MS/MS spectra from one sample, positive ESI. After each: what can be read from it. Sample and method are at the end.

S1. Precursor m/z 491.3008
- Intense [above 30% of base peak]: 473.290 [C28H41O6+ loss of H2O]
- Moderate [5-30%]: 311.200 [C21H27O2+ loss of C7H16O5], 113.060 [C6H9O2+], 145.086 [C7H13O3+], 69.034 [C4H5O+], 329.211 [C21H29O3+ loss of C7H14O4], 293.190, 95.050 [C6H7O+]
- Faint [below 5%]: 127.076 [C7H11O2+], 251.179 [C19H23+], 141.070, 157.101, 275.179
Assignment: C28H43O7+; most likely C28H42O7 as [M+H]+. No structure assigned. Class: Steroids and steroid derivatives. Confidence 0.91. RT = 323 s.
Possible structures (probability): 0.10 COC1CC(OC2CCC3(C)C(=CCC4C3C(=O)C3OC(C)C5CCC4(O)C35C)C2)OC(C)C1O as [M+H]+; 0.08 COC1CC(OC2CCC3(C)C(=CCC4C3CC(O)C3(C)C(O)(C(C)=O)CCC43O)C2)OC(C)C1O as [M+H-H2O]+; 0.06 COC1CC(OC2CCC3(C)C(=CCC4C3CCC3(C)C5C6COC43OC5CO6)C2)OC(C)C1O as [M+H]+; 0.76 something else

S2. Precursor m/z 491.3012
- Intense [above 30% of base peak]: 473.290 [C28H41O6+ loss of H2O], 311.200 [C21H27O2+ loss of C7H16O5]
- Moderate [5-30%]: 113.060 [C6H9O2+], 145.086 [C7H13O3+], 69.034 [C4H5O+], 329.211 [C21H29O3+ loss of C7H14O4], 293.190, 95.050 [C6H7O+]
- Faint [below 5%]: 127.075 [C7H11O2+], 251.180, 141.070, 275.179, 455.280
Assignment: C28H43O7+; most likely C28H42O7 as [M+H]+. No structure assigned. Class: Steroids and steroid derivatives. Confidence 0.91. RT = 324 s.
Possible structures (probability): 0.10 COC1CC(OC2CCC3(C)C(=CCC4C3C(=O)C3OC(C)C5CCC4(O)C35C)C2)OC(C)C1O as [M+H]+; 0.08 COC1CC(OC2CCC3(C)C(=CCC4C3CC(O)C3(C)C(O)(C(C)=O)CCC43O)C2)OC(C)C1O as [M+H-H2O]+; 0.06 COC1CC(OC2CCC3(C)C(=CCC4C3CCC3(C)C5C6COC43OC5CO6)C2)OC(C)C1O as [M+H]+; 0.76 something else

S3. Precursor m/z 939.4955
- Intense [above 30% of base peak]: 85.029 [C4H5O2+], 97.065 [C6H9O+], 113.060 [C6H9O2+], 145.086 [C7H13O3+]
- Moderate [5-30%]: 95.050 [C6H7O+], 69.034 [C4H5O+], 143.070 [C7H11O3+], 99.044 [C5H7O2+], 129.055 [C6H9O3+], 111.044 [C6H7O2+], 161.081 [C7H13O4+], 473.289 [C28H41O6+], 85.065 [C5H9O+], 87.045 [C4H7O2+], 127.039 [C6H7O3+], 273.133 [C13H21O6+], 77.060 [C3H9O2+], 145.050 [C6H9O4+]
- Faint [below 5%]: 293.190 [C21H25O+], 617.368 [C35H53O9+], 127.076 [C7H11O2+], 311.202 [C21H27O2+], 83.050 [C5H7O+], 117.055 [C5H9O3+], 323.133, 849.735, 329.208, 71.050, 273.096, 621.153, 131.071, 249.836, 296.047, 778.652, 199.095, 97.029
Assignment: C48H75O18+; most likely C48H74O18 as [M+H]+. No structure assigned. Confidence 0.91. RT = 318 s

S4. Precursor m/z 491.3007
- Intense [above 30% of base peak]: 473.290 [C28H41O6+ loss of H2O]
- Moderate [5-30%]: 311.201 [C21H27O2+ loss of C7H16O5], 113.060 [C6H9O2+], 145.086 [C7H13O3+], 69.034 [C4H5O+], 329.211 [C21H29O3+ loss of C7H14O4], 293.190, 95.050 [C6H7O+]
- Faint [below 5%]: 127.076 [C7H11O2+], 251.179, 141.070, 249.163, 275.179
Assignment: C28H43O7+; most likely C28H42O7 as [M+H]+. No structure assigned. Class: Steroids and steroid derivatives. Confidence 0.91. RT = 318 s.
Possible structures (probability): 0.10 COC1CC(OC2CCC3(C)C(=CCC4C3C(=O)C3OC(C)C5CCC4(O)C35C)C2)OC(C)C1O as [M+H]+; 0.08 COC1CC(OC2CCC3(C)C(=CCC4C3CC(O)C3(C)C(O)(C(C)=O)CCC43O)C2)OC(C)C1O as [M+H-H2O]+; 0.06 COC1CC(OC2CCC3(C)C(=CCC4C3CCC3(C)C5C6COC43OC5CO6)C2)OC(C)C1O as [M+H]+; 0.76 something else

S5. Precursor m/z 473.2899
- Intense [above 30% of base peak]: 473.290 [C28H41O6+ precursor], 113.060 [C6H9O2+], 69.034 [C4H5O+]
- Moderate [5-30%]: 145.086 [C7H13O3+], 95.050 [C6H7O+], 293.190 [C21H25O+ loss of C7H16O5], 127.076 [C7H11O2+], 141.070 [C11H9+], 311.201 [C21H27O2+ loss of C7H14O4], 251.179 [C19H23+]
- Faint [below 5%]: 455.278 [C28H39O5+ loss of H2O], 59.050 [C3H7O+], 249.163 [C19H21+], 275.179, 87.044 [C4H7O2+], 121.102 [C9H13+], 155.085 [C12H11+], 131.086 [C10H11+], 67.055 [C5H7+], 117.070 [C9H9+], 81.070 [C6H9+], 209.132 [C16H17+], 143.086 [C11H11+], 95.086 [C7H11+], 157.101 [C12H13+], 173.096 [C12H13O+], 85.065, 169.101, 133.101, 235.148, 107.086, 195.117, 129.070, 71.050, 183.117, 119.086
Assignment: Ion formula C28H41O6+; adduct and structure open. Class: Steroids and steroid derivatives. Confidence 0.98. RT = 319 s

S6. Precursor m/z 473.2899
- Intense [above 30% of base peak]: 473.290 [C28H41O6+ precursor], 113.060 [C6H9O2+], 69.034 [C4H5O+]
- Moderate [5-30%]: 145.086 [C7H13O3+], 95.050 [C6H7O+], 293.190 [C21H25O+ loss of C7H16O5], 127.075 [C7H11O2+], 141.070 [C11H9+], 311.200 [C21H27O2+ loss of C7H14O4], 251.180 [C19H23+]
- Faint [below 5%]: 455.279 [C28H39O5+ loss of H2O], 59.050 [C3H7O+], 275.180, 131.086 [C10H11+], 121.101 [C9H13+], 249.163 [C19H21+], 81.070 [C6H9+], 155.086 [C12H11+], 143.085 [C11H11+], 95.086 [C7H11+], 87.045 [C4H7O2+], 117.070 [C9H9+], 169.101 [C13H13+], 67.055 [C5H7+], 157.101 [C12H13+], 85.065, 181.101, 105.070, 133.101, 209.132, 71.050, 129.070, 119.086, 223.147, 207.116, 183.117
Assignment: Ion formula C28H41O6+; adduct and structure open. Class: Steroids and steroid derivatives. May be an in-source fragment. Confidence 0.98. RT = 320 s

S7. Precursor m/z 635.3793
- Intense [above 30% of base peak]: 617.369 [C35H53O9+ loss of H2O], 145.086 [C7H13O3+], 311.201 [C21H27O2+], 113.060 [C6H9O2+]
- Moderate [5-30%]: 69.034 [C4H5O+], 293.190 [C21H25O+], 97.065 [C6H9O+], 95.050 [C6H7O+], 329.212 [C21H29O3+], 127.075 [C7H11O2+], 251.180 [C19H23+], 59.050 [C3H7O+]
- Faint [below 5%]: 473.291 [C28H41O6+ loss of C7H14O4], 249.164 [C19H21+], 81.070, 87.045, 169.102, 119.086, 141.069, 171.117, 450.263
Assignment: C35H55O10+; most likely C35H54O10 as [M+H]+. No structure assigned. Class: Steroids and steroid derivatives. Confidence 0.92. RT = 321 s.
Possible structures for C35H54O10 [M+H]+ (probability): 0.08 COC1CC(OC2CCC3(C)C(=CCC4C3C(OC(C)=O)C(OC(=O)CC(C)C)C3(C)C(C(C)=O)CCC43O)C2)OC(C)C1O; 0.05 COC1CC(OC2C(C)OC(OC3CCC4(C)C(=CCC5C4CCC46C(=O)OC(C)C4CCC56O)C3)CC2OC)OC(C)C1O; 0.87 something else

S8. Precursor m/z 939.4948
- Intense [above 30% of base peak]: 85.029 [C4H5O2+], 97.065 [C6H9O+], 145.086 [C7H13O3+]
- Moderate [5-30%]: 95.050 [C6H7O+], 113.060 [C6H9O2+], 99.045 [C5H7O2+], 69.034 [C4H5O+], 161.081 [C7H13O4+], 111.044 [C6H7O2+], 293.190 [C21H25O+], 143.070 [C7H11O3+], 87.045 [C4H7O2+], 85.065 [C5H9O+], 473.290 [C28H41O6+], 127.040 [C6H7O3+], 145.050 [C6H9O4+], 129.054 [C6H9O3+], 77.060 [C3H9O2+], 67.055 [C5H7+], 131.070 [C6H11O3+], 115.076 [C6H11O2+], 273.134 [C13H21O6+], 296.101, 141.071 [C11H9+], 121.103, 127.075 [C7H11O2+], 157.100, 606.579, 301.158 [C22H21O+], 261.190
- Faint [below 5%]: 83.050 [C5H7O+], 113.858
Assignment: C48H75O18+; most likely C48H74O18 as [M+H]+. No structure assigned. Confidence 0.90. RT = 319 s

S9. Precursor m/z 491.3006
- Intense [above 30% of base peak]: 473.290 [C28H41O6+ loss of H2O]
- Moderate [5-30%]: 311.200 [C21H27O2+ loss of C7H16O5], 113.060 [C6H9O2+], 145.086 [C7H13O3+], 69.034 [C4H5O+], 329.211 [C21H29O3+ loss of C7H14O4], 293.190, 95.050 [C6H7O+]
- Faint [below 5%]: 127.075 [C7H11O2+], 251.179, 249.165, 455.280, 275.180
Assignment: Ion formula C28H43O7+; adduct and structure open. Class: Steroids and steroid derivatives. Confidence 0.98. RT = 319 s

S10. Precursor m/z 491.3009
- Intense [above 30% of base peak]: 473.290 [C28H41O6+ loss of H2O]
- Moderate [5-30%]: 311.200 [C21H27O2+ loss of C7H16O5], 113.060 [C6H9O2+], 145.086 [C7H13O3+], 69.034 [C4H5O+], 329.211 [C21H29O3+ loss of C7H14O4], 293.190, 95.050 [C6H7O+]
- Faint [below 5%]: 127.076 [C7H11O2+], 251.179 [C19H23+], 249.165, 141.070
Assignment: C28H43O7+; most likely C28H42O7 as [M+H]+. No structure assigned. Class: Steroids and steroid derivatives. Confidence 0.91. RT = 322 s.
Possible structures (probability): 0.10 COC1CC(OC2CCC3(C)C(=CCC4C3C(=O)C3OC(C)C5CCC4(O)C35C)C2)OC(C)C1O as [M+H]+; 0.08 COC1CC(OC2CCC3(C)C(=CCC4C3CC(O)C3(C)C(O)(C(C)=O)CCC43O)C2)OC(C)C1O as [M+H-H2O]+; 0.06 COC1CC(OC2CCC3(C)C(=CCC4C3CCC3(C)C5C6COC43OC5CO6)C2)OC(C)C1O as [M+H]+; 0.76 something else

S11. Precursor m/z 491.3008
- Intense [above 30% of base peak]: 473.290 [C28H41O6+ loss of H2O]
- Moderate [5-30%]: 311.200 [C21H27O2+ loss of C7H16O5], 113.060 [C6H9O2+], 145.086 [C7H13O3+], 69.034 [C4H5O+], 329.211 [C21H29O3+ loss of C7H14O4], 293.190, 95.050 [C6H7O+]
- Faint [below 5%]: 127.075 [C7H11O2+], 251.179, 141.070
Assignment: C28H43O7+; most likely C28H42O7 as [M+H]+. No structure assigned. Class: Steroids and steroid derivatives. Confidence 0.91. RT = 321 s.
Possible structures (probability): 0.10 COC1CC(OC2CCC3(C)C(=CCC4C3C(=O)C3OC(C)C5CCC4(O)C35C)C2)OC(C)C1O as [M+H]+; 0.08 COC1CC(OC2CCC3(C)C(=CCC4C3CC(O)C3(C)C(O)(C(C)=O)CCC43O)C2)OC(C)C1O as [M+H-H2O]+; 0.06 COC1CC(OC2CCC3(C)C(=CCC4C3CCC3(C)C5C6COC43OC5CO6)C2)OC(C)C1O as [M+H]+; 0.76 something else

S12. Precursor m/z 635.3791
- Intense [above 30% of base peak]: 617.368 [C35H53O9+ loss of H2O], 145.086 [C7H13O3+], 311.200 [C21H27O2+], 113.060 [C6H9O2+]
- Moderate [5-30%]: 69.034 [C4H5O+], 293.190 [C21H25O+], 97.065 [C6H9O+], 95.050 [C6H7O+], 329.211 [C21H29O3+], 127.076 [C7H11O2+], 473.289 [C28H41O6+ loss of C7H14O4]
- Faint [below 5%]: 59.050 [C3H7O+], 251.180, 87.045, 157.101, 67.055, 121.101, 141.070, 85.065, 85.029
Assignment: C35H55O10+; most likely C35H54O10 as [M+H]+. No structure assigned. Class: Steroids and steroid derivatives. Confidence 0.92. RT = 320 s.
Possible structures for C35H54O10 [M+H]+ (probability): 0.08 COC1CC(OC2CCC3(C)C(=CCC4C3C(OC(C)=O)C(OC(=O)CC(C)C)C3(C)C(C(C)=O)CCC43O)C2)OC(C)C1O; 0.05 COC1CC(OC2C(C)OC(OC3CCC4(C)C(=CCC5C4CCC46C(=O)OC(C)C4CCC56O)C3)CC2OC)OC(C)C1O; 0.87 something else

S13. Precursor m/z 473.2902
- Intense [above 30% of base peak]: 473.290 [C28H41O6+ precursor], 113.060 [C6H9O2+], 69.034 [C4H5O+]
- Moderate [5-30%]: 145.086 [C7H13O3+], 95.050 [C6H7O+], 293.189 [C21H25O+ loss of C7H16O5], 127.076 [C7H11O2+], 141.070 [C11H9+], 311.200 [C21H27O2+ loss of C7H14O4], 251.180 [C19H23+], 249.165 [C19H21+]
- Faint [below 5%]: 455.278 [C28H39O5+ loss of H2O], 275.178, 85.065 [C5H9O+], 121.101 [C9H13+], 131.086 [C10H11+], 87.045 [C4H7O2+], 155.086 [C12H11+], 67.055 [C5H7+], 59.050 [C3H7O+], 209.132 [C16H17+], 117.070 [C9H9+], 143.086 [C11H11+], 133.101 [C10H13+], 157.101 [C12H13+], 183.117 [C14H15+], 81.071 [C6H9+], 169.101 [C13H13+], 71.050 [C4H7O+], 129.069 [C10H9+], 93.070 [C7H9+], 181.100 [C14H13+], 207.117, 223.147, 105.070, 95.086
Assignment: Ion formula C28H41O6+; adduct and structure open. Class: Steroids and steroid derivatives. May be an in-source fragment. Confidence 0.98. RT = 323 s

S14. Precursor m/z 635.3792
- Intense [above 30% of base peak]: 617.368 [C35H53O9+ loss of H2O], 145.086 [C7H13O3+], 311.201 [C21H27O2+], 113.060 [C6H9O2+]
- Moderate [5-30%]: 97.065 [C6H9O+], 69.034 [C4H5O+], 293.190 [C21H25O+], 95.050 [C6H7O+], 329.211 [C21H29O3+], 127.075 [C7H11O2+], 59.050 [C3H7O+], 251.181 [C19H23+]
- Faint [below 5%]: 87.045 [C4H7O2+], 249.164 [C19H21+], 473.289, 275.179, 141.070, 281.190, 157.101, 85.065, 131.086, 81.071, 599.357
Assignment: C35H55O10+; most likely C35H54O10 as [M+H]+. No structure assigned. Class: Steroids and steroid derivatives. Confidence 0.91. RT = 318 s.
Possible structures for C35H54O10 [M+H]+ (probability): 0.08 COC1CC(OC2CCC3(C)C(=CCC4C3C(OC(C)=O)C(OC(=O)CC(C)C)C3(C)C(C(C)=O)CCC43O)C2)OC(C)C1O; 0.05 COC1CC(OC2C(C)OC(OC3CCC4(C)C(=CCC5C4CCC46C(=O)OC(C)C4CCC56O)C3)CC2OC)OC(C)C1O; 0.87 something else

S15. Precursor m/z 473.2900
- Intense [above 30% of base peak]: 473.290 [C28H41O6+ precursor], 113.060 [C6H9O2+], 69.034 [C4H5O+]
- Moderate [5-30%]: 145.086 [C7H13O3+], 95.050 [C6H7O+], 293.190 [C21H25O+ loss of C7H16O5], 127.076 [C7H11O2+], 141.070 [C11H9+], 251.179 [C19H23+], 311.201 [C21H27O2+ loss of C7H14O4]
- Faint [below 5%]: 455.279 [C28H39O5+ loss of H2O], 59.050 [C3H7O+], 249.164 [C19H21+], 131.085 [C10H11+], 121.101 [C9H13+], 275.178, 87.044 [C4H7O2+], 81.071 [C6H9+], 157.101 [C12H13+], 209.132 [C16H17+], 183.117 [C14H15+], 155.085 [C12H11+], 95.086 [C7H11+], 85.065 [C5H9O+], 169.101 [C13H13+], 67.055 [C5H7+], 207.117 [C16H15+], 117.070, 133.101, 143.086, 119.086, 129.070, 269.190, 329.212, 93.070, 105.070
Assignment: Ion formula C28H41O6+; adduct and structure open. Class: Steroids and steroid derivatives. May be an in-source fragment. Confidence 0.98. RT = 321 s

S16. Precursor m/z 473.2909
- Intense [above 30% of base peak]: 473.291 [C28H41O6+ precursor], 113.060 [C6H9O2+], 69.034 [C4H5O+]
- Moderate [5-30%]: 145.086 [C7H13O3+], 293.190 [C21H25O+ loss of C7H16O5], 95.050 [C6H7O+], 127.076 [C7H11O2+], 311.201 [C21H27O2+ loss of C7H14O4], 169.102 [C13H13+], 251.180 [C19H23+], 141.070 [C11H9+], 131.085 [C10H11+]
- Faint [below 5%]: 455.283, 145.102 [C11H13+], 249.163 [C19H21+], 155.086 [C12H11+], 87.045 [C4H7O2+], 275.180, 157.101 [C12H13+], 181.200, 149.060 [C9H9O2+], 319.968, 167.179 [C12H23+], 82.890, 313.846, 205.030, 126.827, 435.192, 219.882, 52.070
Assignment: Ion formula C28H41O6+; adduct and structure open. Class: Steroids and steroid derivatives. May be an in-source fragment. Confidence 0.98. Possibly an in-source product of S10. RT = 325 s

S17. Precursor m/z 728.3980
- Intense [above 30% of base peak]: 533.287, 551.297, 561.283
- Moderate [5-30%]: 579.293, 70.066 [C4H8N+], 710.387 [C42H50F2N5O3+ loss of H2O], 505.293, 535.302, 447.205, 597.303, 507.310, 543.270 [C35H37F2O3+ loss of C7H15N5O], 183.149 [C10H19N2O+], 395.169, 486.698, 483.226, 400.909, 526.256 [C34H34F2NO2+], 302.678, 314.149 [C17H20N3O3+], 480.260, 398.216, 106.012, 84.864
- Faint [below 5%]: 57.038
Assignment: C42H52F2N5O4+ fits the precursor and fragments; [M+H]+ of C42H51F2N5O4. Structure not assigned. RT = 322 s

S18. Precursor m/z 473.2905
- Intense [above 30% of base peak]: 473.290 [C28H41O6+ precursor], 113.060 [C6H9O2+], 69.034 [C4H5O+]
- Moderate [5-30%]: 145.086 [C7H13O3+], 95.049 [C6H7O+], 293.190 [C21H25O+ loss of C7H16O5], 127.075 [C7H11O2+], 251.179 [C19H23+], 455.278 [C28H39O5+ loss of H2O], 141.070 [C11H9+], 311.200 [C21H27O2+ loss of C7H14O4], 59.050 [C3H7O+]
- Faint [below 5%]: 67.055 [C5H7+], 133.101 [C10H13+], 81.070 [C6H9+], 121.101 [C9H13+], 87.044 [C4H7O2+], 249.164 [C19H21+], 253.807, 264.054, 169.103, 155.086 [C12H11+], 86.933, 329.210, 175.114, 95.086 [C7H11+], 85.065 [C5H9O+], 156.109, 85.029 [C4H5O2+], 78.908
Assignment: Ion formula C28H41O6+; adduct and structure open. Class: Steroids and steroid derivatives. May be an in-source fragment. Confidence 0.98. RT = 324 s

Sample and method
Organism: Stapelia gigantea
Instrument: Orbitrap Fusion
Material: leaf
Setting: botanical garden, adult live plants
Data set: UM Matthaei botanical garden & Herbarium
